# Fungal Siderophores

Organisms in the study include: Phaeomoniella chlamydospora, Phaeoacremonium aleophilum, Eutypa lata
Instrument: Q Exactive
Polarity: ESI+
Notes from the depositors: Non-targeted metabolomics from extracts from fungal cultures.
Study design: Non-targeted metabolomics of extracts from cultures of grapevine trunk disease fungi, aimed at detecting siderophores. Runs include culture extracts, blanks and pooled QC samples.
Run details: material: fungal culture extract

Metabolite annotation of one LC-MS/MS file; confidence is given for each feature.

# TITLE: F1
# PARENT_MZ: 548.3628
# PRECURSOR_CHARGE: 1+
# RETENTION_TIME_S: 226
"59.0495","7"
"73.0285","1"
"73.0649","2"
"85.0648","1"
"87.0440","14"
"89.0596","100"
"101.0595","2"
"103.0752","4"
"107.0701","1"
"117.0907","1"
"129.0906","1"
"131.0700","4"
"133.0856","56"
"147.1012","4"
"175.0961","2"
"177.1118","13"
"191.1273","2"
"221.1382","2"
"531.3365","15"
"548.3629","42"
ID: C24H54NO12+; most likely C24H50O12 as [M+NH4]+. No structure assigned.
Annotated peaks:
  548.3629: precursor
  531.3365: C24H51O12+ (NH3 lost)
  131.0700: C6H11O3+
  89.0596: C4H9O2+
  87.0440: C4H7O2+
  59.0495: C3H7O+
Structure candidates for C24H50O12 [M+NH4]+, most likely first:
  CCOCCOCCOCCOCCOCCOCCOCCOCCOCCOCCOCCO (in silico): 13%
  something else: 87%

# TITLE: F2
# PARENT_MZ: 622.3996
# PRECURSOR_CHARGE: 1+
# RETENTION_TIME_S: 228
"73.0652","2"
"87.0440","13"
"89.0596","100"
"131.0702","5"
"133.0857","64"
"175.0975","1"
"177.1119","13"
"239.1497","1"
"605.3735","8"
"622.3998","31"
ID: C27H60NO14+; most likely C27H56O14 as [M+NH4]+. No structure assigned. Class: Organooxygen compounds.
Annotated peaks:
  622.3998: precursor
  605.3735: C27H57O14+ (NH3 lost)
  131.0702: C6H11O3+
  89.0596: C4H9O2+
  87.0440: C4H7O2+
Structure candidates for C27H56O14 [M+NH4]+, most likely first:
  COCCOCCOCCOCCOCCOCCOCCOCCOCCOCCOCCOCCOCCO: 30%
  CC(O)COCCOCCOCCOCCOCCOCCOCCOCCOCCOCCOCCOCCO (in silico): 4%
  something else: 66%

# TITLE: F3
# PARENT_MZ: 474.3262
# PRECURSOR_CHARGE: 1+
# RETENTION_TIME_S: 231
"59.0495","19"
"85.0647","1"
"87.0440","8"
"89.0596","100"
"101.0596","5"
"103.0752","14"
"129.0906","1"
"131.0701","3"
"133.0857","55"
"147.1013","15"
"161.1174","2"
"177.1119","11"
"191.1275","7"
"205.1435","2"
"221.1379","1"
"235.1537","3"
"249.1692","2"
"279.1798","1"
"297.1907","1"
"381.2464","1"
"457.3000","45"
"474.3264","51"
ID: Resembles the [M+NH4]+ spectrum of undecaethylene glycol (OCCOCCOCCOCCOCCOCCOCCOCCOCCOCCOCCO, m/z 520.3328); the precursor differs by -CH2O2. Likely C21H44O10, observed as [M+NH4]+. The link is tentative.
Annotated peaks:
  474.3264: precursor
  457.3000: C21H45O10+ (NH3 lost)
  221.1379: C10H21O5+
  131.0701: C6H11O3+
  129.0906: C7H13O2+
  89.0596: C4H9O2+
  87.0440: C4H7O2+
  85.0647: C5H9O+

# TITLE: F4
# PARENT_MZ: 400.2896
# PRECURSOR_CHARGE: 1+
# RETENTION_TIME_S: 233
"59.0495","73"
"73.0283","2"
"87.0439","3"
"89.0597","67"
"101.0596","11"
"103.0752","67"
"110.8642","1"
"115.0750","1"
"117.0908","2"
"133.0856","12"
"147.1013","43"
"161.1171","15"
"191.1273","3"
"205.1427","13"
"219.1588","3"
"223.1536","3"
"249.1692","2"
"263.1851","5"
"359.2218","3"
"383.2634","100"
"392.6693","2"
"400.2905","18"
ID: C18H42NO8+; most likely C18H38O8 as [M+NH4]+. No structure assigned.
Annotated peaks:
  400.2905: precursor
  383.2634: C18H39O8+ (NH3 lost)
  205.1427: C10H21O4+
  161.1171: C8H17O3+
  147.1013: C7H15O3+
  103.0752: C5H11O2+
  101.0596: C5H9O2+
  89.0597: C4H9O2+
  59.0495: C3H7O+

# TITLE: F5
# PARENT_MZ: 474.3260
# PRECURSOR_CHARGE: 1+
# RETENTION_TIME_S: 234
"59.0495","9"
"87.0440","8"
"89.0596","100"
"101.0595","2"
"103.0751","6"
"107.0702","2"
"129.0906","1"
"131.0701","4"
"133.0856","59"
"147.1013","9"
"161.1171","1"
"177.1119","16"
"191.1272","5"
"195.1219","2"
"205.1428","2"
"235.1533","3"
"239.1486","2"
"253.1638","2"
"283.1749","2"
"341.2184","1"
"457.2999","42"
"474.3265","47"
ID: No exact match. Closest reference: undecaethylene glycol, OCCOCCOCCOCCOCCOCCOCCOCCOCCOCCOCCO ([M+NH4]+ 520.3328), shifted by -46.0055 (-CH2O2). Ion C21H48NO10+, neutral C21H44O10. Treat the relationship as a lead only.
Annotated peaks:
  474.3265: precursor
  457.2999: C21H45O10+ (NH3 lost)
  131.0701: C6H11O3+
  129.0906: C7H13O2+
  89.0596: C4H9O2+
  87.0440: C4H7O2+

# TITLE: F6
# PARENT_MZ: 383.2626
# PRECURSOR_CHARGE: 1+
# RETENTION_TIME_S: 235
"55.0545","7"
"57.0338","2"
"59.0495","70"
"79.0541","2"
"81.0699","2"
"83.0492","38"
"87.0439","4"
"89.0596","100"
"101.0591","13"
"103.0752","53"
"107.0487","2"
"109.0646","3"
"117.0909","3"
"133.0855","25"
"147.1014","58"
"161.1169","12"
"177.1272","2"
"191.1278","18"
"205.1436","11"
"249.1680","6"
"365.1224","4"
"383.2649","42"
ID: C18H39O8+; most likely C18H38O8 as [M+H]+. No structure assigned.
Annotated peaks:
  383.2649: precursor
  205.1436: C10H21O4+
  191.1278: C9H19O4+
  161.1169: C8H17O3+
  147.1014: C7H15O3+
  103.0752: C5H11O2+
  101.0591: C5H9O2+
  89.0596: C4H9O2+
  83.0492: C5H7O+
  59.0495: C3H7O+
  55.0545: C4H7+

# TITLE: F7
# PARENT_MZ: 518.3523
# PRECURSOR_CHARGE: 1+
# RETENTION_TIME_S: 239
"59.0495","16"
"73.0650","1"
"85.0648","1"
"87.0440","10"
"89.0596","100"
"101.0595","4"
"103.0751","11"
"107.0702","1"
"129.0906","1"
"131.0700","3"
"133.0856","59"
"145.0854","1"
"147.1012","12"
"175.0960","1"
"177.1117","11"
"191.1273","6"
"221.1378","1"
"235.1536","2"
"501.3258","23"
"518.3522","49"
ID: C23H52NO11+; most likely C23H48O11 as [M+NH4]+. No structure assigned.
Annotated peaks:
  518.3522: precursor
  501.3258: C23H49O11+ (NH3 lost)
  191.1273: C9H19O4+
  147.1012: C7H15O3+
  103.0751: C5H11O2+
  101.0595: C5H9O2+
  89.0596: C4H9O2+
  87.0440: C4H7O2+
  59.0495: C3H7O+

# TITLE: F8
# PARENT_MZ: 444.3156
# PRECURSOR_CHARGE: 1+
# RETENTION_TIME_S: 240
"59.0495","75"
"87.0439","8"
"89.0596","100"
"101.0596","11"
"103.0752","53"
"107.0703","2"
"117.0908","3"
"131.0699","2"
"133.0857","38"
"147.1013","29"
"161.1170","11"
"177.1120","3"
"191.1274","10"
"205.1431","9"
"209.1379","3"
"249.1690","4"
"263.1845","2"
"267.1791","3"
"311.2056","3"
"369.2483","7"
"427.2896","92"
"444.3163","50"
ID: C20H46NO9+; most likely C20H42O9 as [M+NH4]+. No structure assigned.
Annotated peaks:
  444.3163: precursor
  427.2896: C20H43O9+ (NH3 lost)
  369.2483: C17H37O8+ (C3H9NO lost)
  205.1431: C10H21O4+
  191.1274: C9H19O4+
  161.1170: C8H17O3+
  147.1013: C7H15O3+
  103.0752: C5H11O2+
  101.0596: C5H9O2+
  89.0596: C4H9O2+
  87.0439: C4H7O2+
  59.0495: C3H7O+

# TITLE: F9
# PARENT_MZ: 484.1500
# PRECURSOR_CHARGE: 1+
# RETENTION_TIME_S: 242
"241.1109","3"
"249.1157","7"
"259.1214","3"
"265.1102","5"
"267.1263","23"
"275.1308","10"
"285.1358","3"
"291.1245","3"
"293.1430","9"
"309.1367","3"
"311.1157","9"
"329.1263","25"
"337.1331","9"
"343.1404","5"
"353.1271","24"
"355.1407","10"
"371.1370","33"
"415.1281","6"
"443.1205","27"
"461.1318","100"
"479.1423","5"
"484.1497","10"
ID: No annotation.

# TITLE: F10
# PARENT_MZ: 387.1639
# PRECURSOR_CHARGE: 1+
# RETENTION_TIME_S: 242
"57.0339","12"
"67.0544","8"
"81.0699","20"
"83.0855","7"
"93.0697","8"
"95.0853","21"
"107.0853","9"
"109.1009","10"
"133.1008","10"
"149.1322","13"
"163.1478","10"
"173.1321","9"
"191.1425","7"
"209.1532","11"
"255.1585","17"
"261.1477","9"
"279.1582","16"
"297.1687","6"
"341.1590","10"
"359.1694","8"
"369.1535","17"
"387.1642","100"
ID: Best ion formula, uncertain: C18H27O9+.
Annotated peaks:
  387.1642: precursor
  369.1535: C18H25O8+ (H2O lost)
  359.1694: C17H27O8+ (CO lost)
  341.1590: C17H25O7+ (CH2O2 lost)
  297.1687: C16H25O5+ (C2H2O4 lost)
  279.1582: C16H23O4+
  261.1477: C16H21O3+
  255.1585: C14H23O4+
  209.1532: C13H21O2+
  191.1425: C13H19O+
  173.1321: C13H17+
  163.1478: C12H19+
  149.1322: C11H17+
  109.1009: C8H13+
  107.0853: C8H11+
  95.0853: C7H11+
  93.0697: C7H9+
  83.0855: C6H11+
  81.0699: C6H9+
  67.0544: C5H7+
  57.0339: C3H5O+

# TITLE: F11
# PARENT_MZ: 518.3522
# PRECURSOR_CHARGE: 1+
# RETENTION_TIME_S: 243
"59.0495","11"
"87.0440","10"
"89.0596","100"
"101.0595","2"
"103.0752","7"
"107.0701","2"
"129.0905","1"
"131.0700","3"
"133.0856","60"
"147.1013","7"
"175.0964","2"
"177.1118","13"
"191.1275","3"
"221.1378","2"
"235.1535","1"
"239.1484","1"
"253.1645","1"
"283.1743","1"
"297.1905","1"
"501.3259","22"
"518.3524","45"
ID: C23H52NO11+; most likely C23H48O11 as [M+NH4]+. No structure assigned. Class: Organooxygen compounds.
Annotated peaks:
  518.3524: precursor
  501.3259: C23H49O11+ (NH3 lost)
  147.1013: C7H15O3+
  103.0752: C5H11O2+
  89.0596: C4H9O2+
  87.0440: C4H7O2+
  59.0495: C3H7O+

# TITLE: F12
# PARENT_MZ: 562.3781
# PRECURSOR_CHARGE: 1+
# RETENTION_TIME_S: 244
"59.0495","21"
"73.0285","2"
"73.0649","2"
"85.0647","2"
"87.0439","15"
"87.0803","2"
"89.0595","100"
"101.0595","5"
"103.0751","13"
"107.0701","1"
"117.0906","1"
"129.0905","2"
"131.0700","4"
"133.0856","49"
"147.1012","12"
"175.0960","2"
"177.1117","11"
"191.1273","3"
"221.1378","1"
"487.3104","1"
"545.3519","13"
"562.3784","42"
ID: C25H56NO12+; most likely C25H52O12 as [M+NH4]+. No structure assigned.
Annotated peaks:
  562.3784: precursor
  545.3519: C25H53O12+ (NH3 lost)
  147.1012: C7H15O3+
  103.0751: C5H11O2+
  101.0595: C5H9O2+
  89.0595: C4H9O2+
  87.0439: C4H7O2+
  59.0495: C3H7O+
Structure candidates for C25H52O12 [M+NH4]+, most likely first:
  CC(C)OCCOCCOCCOCCOCCOCCOCCOCCOCCOCCOCCO: 6%
  CCOCCOCCOCCOCCOCCOCCOCCOCCOCCOCCOCCOC: 5%
  CC(COCCOCCOCCOCCOCCO)OCC(C)OCC(C)OCCOCCOCCO (in silico): 4%
  something else: 85%

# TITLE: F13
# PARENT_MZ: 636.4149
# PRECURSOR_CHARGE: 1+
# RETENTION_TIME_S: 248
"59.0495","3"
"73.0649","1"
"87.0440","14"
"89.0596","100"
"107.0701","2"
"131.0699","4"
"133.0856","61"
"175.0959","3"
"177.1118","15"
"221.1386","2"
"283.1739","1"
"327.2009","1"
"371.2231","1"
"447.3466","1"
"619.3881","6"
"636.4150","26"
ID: C28H62NO14+; most likely C28H58O14 as [M+NH4]+. No structure assigned.
Annotated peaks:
  636.4150: precursor
  619.3881: C28H59O14+ (NH3 lost)
  131.0699: C6H11O3+
  89.0596: C4H9O2+
  87.0440: C4H7O2+
Structure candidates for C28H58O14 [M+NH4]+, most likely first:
  CCOCCOCCOCCOCCOCCOCCOCCOCCOCCOCCOCCOCCOCCO: 19%
  OCCOCCOCCOCCOCCOCCOCCCCOCCOCCOCCOCCOCCOCCO (in silico): 13%
  something else: 68%

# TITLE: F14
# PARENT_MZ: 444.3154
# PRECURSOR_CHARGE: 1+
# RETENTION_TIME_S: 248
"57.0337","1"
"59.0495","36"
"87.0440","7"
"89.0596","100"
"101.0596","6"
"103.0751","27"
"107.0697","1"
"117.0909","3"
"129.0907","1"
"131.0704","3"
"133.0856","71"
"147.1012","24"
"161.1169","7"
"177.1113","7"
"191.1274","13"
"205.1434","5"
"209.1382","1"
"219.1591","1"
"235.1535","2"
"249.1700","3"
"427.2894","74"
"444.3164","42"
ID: C20H46NO9+; most likely C20H42O9 as [M+NH4]+. No structure assigned.
Annotated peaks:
  444.3164: precursor
  427.2894: C20H43O9+ (NH3 lost)
  205.1434: C10H21O4+
  191.1274: C9H19O4+
  161.1169: C8H17O3+
  147.1012: C7H15O3+
  103.0751: C5H11O2+
  101.0596: C5H9O2+
  89.0596: C4H9O2+
  87.0440: C4H7O2+
  59.0495: C3H7O+

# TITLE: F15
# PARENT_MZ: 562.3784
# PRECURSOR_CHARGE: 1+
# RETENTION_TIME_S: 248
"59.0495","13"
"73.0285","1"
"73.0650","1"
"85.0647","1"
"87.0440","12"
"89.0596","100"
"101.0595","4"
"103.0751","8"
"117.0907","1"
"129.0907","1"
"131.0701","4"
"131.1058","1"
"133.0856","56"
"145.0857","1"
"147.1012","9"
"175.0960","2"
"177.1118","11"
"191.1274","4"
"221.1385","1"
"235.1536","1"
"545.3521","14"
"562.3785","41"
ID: C25H56NO12+; most likely C25H52O12 as [M+NH4]+. No structure assigned. Class: Organooxygen compounds.
Annotated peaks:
  562.3785: precursor
  545.3521: C25H53O12+ (NH3 lost)
  191.1274: C9H19O4+
  147.1012: C7H15O3+
  103.0751: C5H11O2+
  101.0595: C5H9O2+
  89.0596: C4H9O2+
  87.0440: C4H7O2+
  59.0495: C3H7O+
Structure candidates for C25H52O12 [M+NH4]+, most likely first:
  CC(C)OCCOCCOCCOCCOCCOCCOCCOCCOCCOCCOCCO: 6%
  CCOCCOCCOCCOCCOCCOCCOCCOCCOCCOCCOCCOC: 5%
  CC(COCCOCCOCCOCCOCCO)OCC(C)OCC(C)OCCOCCOCCO (in silico): 4%
  something else: 85%

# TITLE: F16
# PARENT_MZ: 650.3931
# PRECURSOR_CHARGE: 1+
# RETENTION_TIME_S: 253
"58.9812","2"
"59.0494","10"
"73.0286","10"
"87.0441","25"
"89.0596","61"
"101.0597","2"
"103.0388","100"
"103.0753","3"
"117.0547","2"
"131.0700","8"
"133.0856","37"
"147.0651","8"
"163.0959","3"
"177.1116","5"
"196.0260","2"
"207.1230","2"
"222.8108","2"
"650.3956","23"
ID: C28H60NO15+; most likely C28H56O15 as [M+NH4]+. No structure assigned. Class: Carboxylic acids and derivatives.
Annotated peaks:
  650.3956: precursor
  147.0651: C6H11O4+
  131.0700: C6H11O3+
  103.0388: C4H7O3+
  89.0596: C4H9O2+
  87.0441: C4H7O2+
  73.0286: C3H5O2+
  59.0494: C3H7O+
Structure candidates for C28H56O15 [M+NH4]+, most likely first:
  CCOC(=O)COCCOCCOCCOCCOCCOCCOCCOCCOCCOCCOCCOCCO (in silico): 6%
  COC(=O)CCOCCOCCOCCOCCOCCOCCOCCOCCOCCOCCOCCOCCO: 4%
  something else: 90%

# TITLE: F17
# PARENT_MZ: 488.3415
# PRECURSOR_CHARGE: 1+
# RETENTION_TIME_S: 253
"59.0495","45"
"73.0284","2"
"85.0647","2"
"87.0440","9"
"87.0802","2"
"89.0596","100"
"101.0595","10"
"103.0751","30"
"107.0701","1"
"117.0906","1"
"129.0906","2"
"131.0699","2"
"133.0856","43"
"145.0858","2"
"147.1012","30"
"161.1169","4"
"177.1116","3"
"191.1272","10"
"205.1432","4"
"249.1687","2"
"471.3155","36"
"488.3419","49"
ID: C22H50NO10+; most likely C22H46O10 as [M+NH4]+. No structure assigned.
Annotated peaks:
  488.3419: precursor
  471.3155: C22H47O10+ (NH3 lost)
  205.1432: C10H21O4+
  191.1272: C9H19O4+
  147.1012: C7H15O3+
  103.0751: C5H11O2+
  101.0595: C5H9O2+
  89.0596: C4H9O2+
  87.0440: C4H7O2+
  59.0495: C3H7O+
Structure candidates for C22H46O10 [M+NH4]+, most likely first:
  CCCOCCOCCOCCOCCOCCOCCOCCOCCOCCOC: 28%
  COCCOCCOCCOCCOCCOCCOCCOCCOCCOC(C)C: 11%
  something else: 61%

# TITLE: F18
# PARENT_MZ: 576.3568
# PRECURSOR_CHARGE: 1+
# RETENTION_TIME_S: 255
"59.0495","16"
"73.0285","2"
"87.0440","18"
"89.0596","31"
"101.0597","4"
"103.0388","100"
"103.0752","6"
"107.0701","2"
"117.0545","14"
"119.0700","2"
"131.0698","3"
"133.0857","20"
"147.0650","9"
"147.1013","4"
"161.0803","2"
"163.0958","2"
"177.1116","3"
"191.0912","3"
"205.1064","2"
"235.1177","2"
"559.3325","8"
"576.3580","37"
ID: C25H54NO13+; most likely C25H50O13 as [M+NH4]+. No structure assigned.
Annotated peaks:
  576.3580: precursor
  559.3325: C25H51O13+ (NH3 lost)
  147.1013: C7H15O3+
  147.0650: C6H11O4+
  117.0545: C5H9O3+
  103.0752: C5H11O2+
  103.0388: C4H7O3+
  101.0597: C5H9O2+
  89.0596: C4H9O2+
  87.0440: C4H7O2+
  59.0495: C3H7O+

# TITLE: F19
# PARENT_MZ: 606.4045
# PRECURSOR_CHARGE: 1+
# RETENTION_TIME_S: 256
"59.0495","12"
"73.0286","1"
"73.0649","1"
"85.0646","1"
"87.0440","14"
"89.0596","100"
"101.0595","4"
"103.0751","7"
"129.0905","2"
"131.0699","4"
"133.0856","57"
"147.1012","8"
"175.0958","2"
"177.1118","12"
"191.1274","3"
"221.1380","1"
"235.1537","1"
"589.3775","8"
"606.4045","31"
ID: C27H60NO13+; most likely C27H56O13 as [M+NH4]+. No structure assigned.
Annotated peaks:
  606.4045: precursor
  589.3775: C27H57O13+ (NH3 lost)
  147.1012: C7H15O3+
  131.0699: C6H11O3+
  103.0751: C5H11O2+
  101.0595: C5H9O2+
  89.0596: C4H9O2+
  87.0440: C4H7O2+
  59.0495: C3H7O+

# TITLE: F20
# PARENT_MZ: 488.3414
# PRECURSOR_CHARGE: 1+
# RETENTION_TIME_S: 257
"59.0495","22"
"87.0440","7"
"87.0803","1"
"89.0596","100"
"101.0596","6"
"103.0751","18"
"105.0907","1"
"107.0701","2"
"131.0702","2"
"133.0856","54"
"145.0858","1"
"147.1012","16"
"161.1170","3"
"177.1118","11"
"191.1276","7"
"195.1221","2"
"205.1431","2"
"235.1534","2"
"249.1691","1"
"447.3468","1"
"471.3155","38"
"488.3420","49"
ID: C22H50NO10+; most likely C22H46O10 as [M+NH4]+. No structure assigned.
Annotated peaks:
  488.3420: precursor
  471.3155: C22H47O10+ (NH3 lost)
  191.1276: C9H19O4+
  147.1012: C7H15O3+
  103.0751: C5H11O2+
  101.0596: C5H9O2+
  89.0596: C4H9O2+
  87.0440: C4H7O2+
  59.0495: C3H7O+
Structure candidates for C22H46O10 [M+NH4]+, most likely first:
  CCCOCCOCCOCCOCCOCCOCCOCCOCCOCCOC: 28%
  COCCOCCOCCOCCOCCOCCOCCOCCOCCOC(C)C: 11%
  something else: 61%

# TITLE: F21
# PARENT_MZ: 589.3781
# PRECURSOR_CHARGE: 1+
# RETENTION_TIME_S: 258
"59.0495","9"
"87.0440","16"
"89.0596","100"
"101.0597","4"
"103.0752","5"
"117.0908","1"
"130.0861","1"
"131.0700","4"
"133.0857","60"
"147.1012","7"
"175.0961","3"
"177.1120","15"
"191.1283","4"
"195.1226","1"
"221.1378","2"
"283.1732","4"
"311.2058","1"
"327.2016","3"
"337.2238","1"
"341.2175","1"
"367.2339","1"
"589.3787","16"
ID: Composition C27H57O13+; not identified further.
Annotated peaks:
  589.3787: precursor
  191.1283: C9H19O4+
  147.1012: C7H15O3+
  103.0752: C5H11O2+
  89.0596: C4H9O2+
  87.0440: C4H7O2+
  59.0495: C3H7O+

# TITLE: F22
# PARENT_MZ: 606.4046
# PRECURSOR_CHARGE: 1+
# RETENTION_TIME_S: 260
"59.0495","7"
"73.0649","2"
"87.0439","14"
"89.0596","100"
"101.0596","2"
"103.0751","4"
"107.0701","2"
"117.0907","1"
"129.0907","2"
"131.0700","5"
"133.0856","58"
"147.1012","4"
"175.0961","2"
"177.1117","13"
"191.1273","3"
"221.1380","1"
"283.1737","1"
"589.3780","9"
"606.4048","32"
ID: C27H60NO13+; most likely C27H56O13 as [M+NH4]+. No structure assigned.
Annotated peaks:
  606.4048: precursor
  589.3780: C27H57O13+ (NH3 lost)
  131.0700: C6H11O3+
  103.0751: C5H11O2+
  89.0596: C4H9O2+
  87.0439: C4H7O2+
  59.0495: C3H7O+

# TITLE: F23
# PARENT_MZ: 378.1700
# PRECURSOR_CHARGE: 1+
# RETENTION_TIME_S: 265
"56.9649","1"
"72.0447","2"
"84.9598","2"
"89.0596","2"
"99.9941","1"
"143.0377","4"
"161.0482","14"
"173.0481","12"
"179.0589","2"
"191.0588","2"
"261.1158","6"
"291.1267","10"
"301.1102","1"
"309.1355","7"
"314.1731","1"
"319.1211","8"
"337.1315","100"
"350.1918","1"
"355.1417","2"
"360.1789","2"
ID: Not annotated.

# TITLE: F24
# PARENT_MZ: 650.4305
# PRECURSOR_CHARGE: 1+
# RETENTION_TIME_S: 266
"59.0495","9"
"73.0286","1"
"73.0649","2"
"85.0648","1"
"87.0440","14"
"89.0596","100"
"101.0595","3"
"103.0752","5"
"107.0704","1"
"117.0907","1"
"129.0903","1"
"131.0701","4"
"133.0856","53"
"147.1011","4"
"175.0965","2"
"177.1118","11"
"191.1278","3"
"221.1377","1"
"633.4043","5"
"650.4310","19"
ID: C29H64NO14+; most likely C29H60O14 as [M+NH4]+. No structure assigned.
Annotated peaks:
  650.4310: precursor
  633.4043: C29H61O14+ (NH3 lost)
  131.0701: C6H11O3+
  103.0752: C5H11O2+
  89.0596: C4H9O2+
  87.0440: C4H7O2+
  59.0495: C3H7O+

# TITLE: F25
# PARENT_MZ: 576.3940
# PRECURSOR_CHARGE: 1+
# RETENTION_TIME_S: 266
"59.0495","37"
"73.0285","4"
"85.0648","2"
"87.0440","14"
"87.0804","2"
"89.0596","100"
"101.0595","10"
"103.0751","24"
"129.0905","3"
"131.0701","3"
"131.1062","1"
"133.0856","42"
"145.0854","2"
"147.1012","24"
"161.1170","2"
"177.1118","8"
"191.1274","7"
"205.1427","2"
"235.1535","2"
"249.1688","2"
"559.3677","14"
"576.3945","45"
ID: C26H58NO12+; most likely C26H54O12 as [M+NH4]+. No structure assigned. Class: Organooxygen compounds.
Annotated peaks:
  576.3945: precursor
  559.3677: C26H55O12+ (NH3 lost)
  191.1274: C9H19O4+
  147.1012: C7H15O3+
  103.0751: C5H11O2+
  101.0595: C5H9O2+
  89.0596: C4H9O2+
  87.0440: C4H7O2+
  59.0495: C3H7O+
Structure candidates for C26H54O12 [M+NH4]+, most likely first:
  COCCOCCOCCOCCOCCOCCOCCOCCOCCOCCOCCOC(C)C: 21%
  CCCOCCOCCOCCOCCOCCOCCOCCOCCOCCOCCOCCOC: 9%
  CCCOCCOCCOCCOCC(COCCOCCOCCOC)OCCOCCOCCOC: 4%
  something else: 66%
